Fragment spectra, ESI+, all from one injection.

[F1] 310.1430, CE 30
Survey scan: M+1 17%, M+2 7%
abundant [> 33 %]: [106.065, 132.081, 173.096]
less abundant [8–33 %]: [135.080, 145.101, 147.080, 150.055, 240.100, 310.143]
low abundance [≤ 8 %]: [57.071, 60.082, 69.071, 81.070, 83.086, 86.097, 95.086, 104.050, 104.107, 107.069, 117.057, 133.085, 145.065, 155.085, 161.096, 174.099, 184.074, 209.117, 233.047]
Ion formula probably C19H20NO3+. RT = 803 s.
Annotated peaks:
310.143: C19H20NO3+ precursor
173.096: C12H13O+
161.096: C11H13O+
155.085: C12H11+
150.055: C8H8NO2+
147.080: C10H11O+
145.101: C11H13+
145.065: C10H9O+
135.080: C9H11O+
132.081: C9H10N+
106.065: C7H8N+
104.050: C7H6N+
95.086: C7H11+
86.097: C5H12N+
83.086: C6H11+
81.070: C6H9+
69.071: C5H9+
60.082: C3H10N+
57.071: C4H9+

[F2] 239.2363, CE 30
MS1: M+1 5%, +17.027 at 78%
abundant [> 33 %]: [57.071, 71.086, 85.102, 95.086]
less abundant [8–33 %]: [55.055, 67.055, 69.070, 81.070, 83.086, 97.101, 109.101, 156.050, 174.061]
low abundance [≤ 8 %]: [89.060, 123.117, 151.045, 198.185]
The ion is C16H31O+. Class: Fatty Acyls. RT = 803 s.
Annotated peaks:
123.117: C9H15+
109.101: C8H13+
97.101: C7H13+
95.086: C7H11+
85.102: C6H13+
83.086: C6H11+
81.070: C6H9+
71.086: C5H11+
69.070: C5H9+
67.055: C5H7+
57.071: C4H9+
55.055: C4H7+

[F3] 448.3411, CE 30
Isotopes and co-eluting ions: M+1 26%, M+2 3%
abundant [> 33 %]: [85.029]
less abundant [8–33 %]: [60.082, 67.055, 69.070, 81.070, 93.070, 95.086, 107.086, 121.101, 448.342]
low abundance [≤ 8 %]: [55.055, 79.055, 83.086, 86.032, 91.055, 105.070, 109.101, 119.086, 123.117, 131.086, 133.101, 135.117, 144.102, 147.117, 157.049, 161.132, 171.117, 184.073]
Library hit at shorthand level: CAR 20:4 | C27H45NO4 | [M+H]+. (acylcarnitine). RT = 804 s.
Annotated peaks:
448.342: C27H46NO4+ precursor
171.117: C13H15+
161.132: C12H17+
157.049: C7H9O4+
147.117: C11H15+
144.102: C7H14NO2+
135.117: C10H15+
133.101: C10H13+
123.117: C9H15+
121.101: C9H13+
119.086: C9H11+
109.101: C8H13+
107.086: C8H11+
105.070: C8H9+
95.086: C7H11+
93.070: C7H9+
91.055: C7H7+
85.029: C4H5O2+
83.086: C6H11+
81.070: C6H9+
79.055: C6H7+
69.070: C5H9+
67.055: C5H7+
60.082: C3H10N+
55.055: C4H7+

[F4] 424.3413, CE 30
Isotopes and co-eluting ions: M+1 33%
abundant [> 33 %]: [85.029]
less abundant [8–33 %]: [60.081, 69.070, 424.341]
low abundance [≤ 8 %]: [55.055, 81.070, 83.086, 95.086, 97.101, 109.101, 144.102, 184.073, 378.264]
The ion is C25H46NO4+. Class: Fatty Acyls. RT = 806 s.
Annotated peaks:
424.341: C25H46NO4+ precursor
144.102: C7H14NO2+
97.101: C7H13+
85.029: C4H5O2+
83.086: C6H11+
69.070: C5H9+
60.081: C3H10N+

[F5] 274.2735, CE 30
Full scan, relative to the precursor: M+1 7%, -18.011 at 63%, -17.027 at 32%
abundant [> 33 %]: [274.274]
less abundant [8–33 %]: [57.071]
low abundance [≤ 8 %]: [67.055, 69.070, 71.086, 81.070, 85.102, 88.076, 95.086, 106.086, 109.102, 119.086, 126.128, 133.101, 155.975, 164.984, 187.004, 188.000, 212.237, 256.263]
The ion is C16H36NO2+. RT = 807 s.
Annotated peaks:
274.274: C16H36NO2+ precursor
256.263: C16H34NO+
212.237: C14H30N+
109.102: C8H13+
95.086: C7H11+
85.102: C6H13+
81.070: C6H9+
71.086: C5H11+
69.070: C5H9+
67.055: C5H7+
57.071: C4H9+

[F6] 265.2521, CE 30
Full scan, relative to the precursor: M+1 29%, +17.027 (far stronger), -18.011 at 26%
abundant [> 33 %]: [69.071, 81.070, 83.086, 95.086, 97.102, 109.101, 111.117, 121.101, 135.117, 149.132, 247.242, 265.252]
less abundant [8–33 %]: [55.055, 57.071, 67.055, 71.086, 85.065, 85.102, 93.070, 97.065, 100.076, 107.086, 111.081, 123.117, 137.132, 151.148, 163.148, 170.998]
The ion is C18H33O+. Class: Fatty Acyls. RT = 808 s.
Annotated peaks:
265.252: C18H33O+ precursor
247.242: C18H31+
163.148: C12H19+
151.148: C11H19+
149.132: C11H17+
137.132: C10H17+
135.117: C10H15+
123.117: C9H15+
121.101: C9H13+
111.117: C8H15+
111.081: C7H11O+
109.101: C8H13+
107.086: C8H11+
97.102: C7H13+
97.065: C6H9O+
95.086: C7H11+
93.070: C7H9+
85.102: C6H13+
85.065: C5H9O+
83.086: C6H11+
81.070: C6H9+
71.086: C5H11+
69.071: C5H9+
67.055: C5H7+
57.071: C4H9+
55.055: C4H7+

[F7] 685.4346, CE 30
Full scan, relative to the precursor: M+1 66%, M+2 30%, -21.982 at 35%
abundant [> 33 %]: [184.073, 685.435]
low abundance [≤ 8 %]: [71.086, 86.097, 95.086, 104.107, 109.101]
No annotation. RT = 810 s

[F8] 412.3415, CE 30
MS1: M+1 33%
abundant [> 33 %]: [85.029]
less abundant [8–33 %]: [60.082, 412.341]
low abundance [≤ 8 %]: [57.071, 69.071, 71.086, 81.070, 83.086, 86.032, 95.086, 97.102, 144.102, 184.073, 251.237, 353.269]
CAR 17:1, C24H45NO4, [M+H]+; acylcarnitine by its class-specific fragments. RT = 811 s.
Annotated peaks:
412.341: C24H46NO4+ precursor
85.029: C4H5O2+
60.082: C3H10N+

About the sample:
Species: Mus musculus
MS platform: Thermo Q Exactive Orbitrap
Method: positive mode
Material: kidney
Strain: C57BL/6
Treatment: unilateral ischemia-reperfusion (UIR)
Time: day 21 after surgery
Project: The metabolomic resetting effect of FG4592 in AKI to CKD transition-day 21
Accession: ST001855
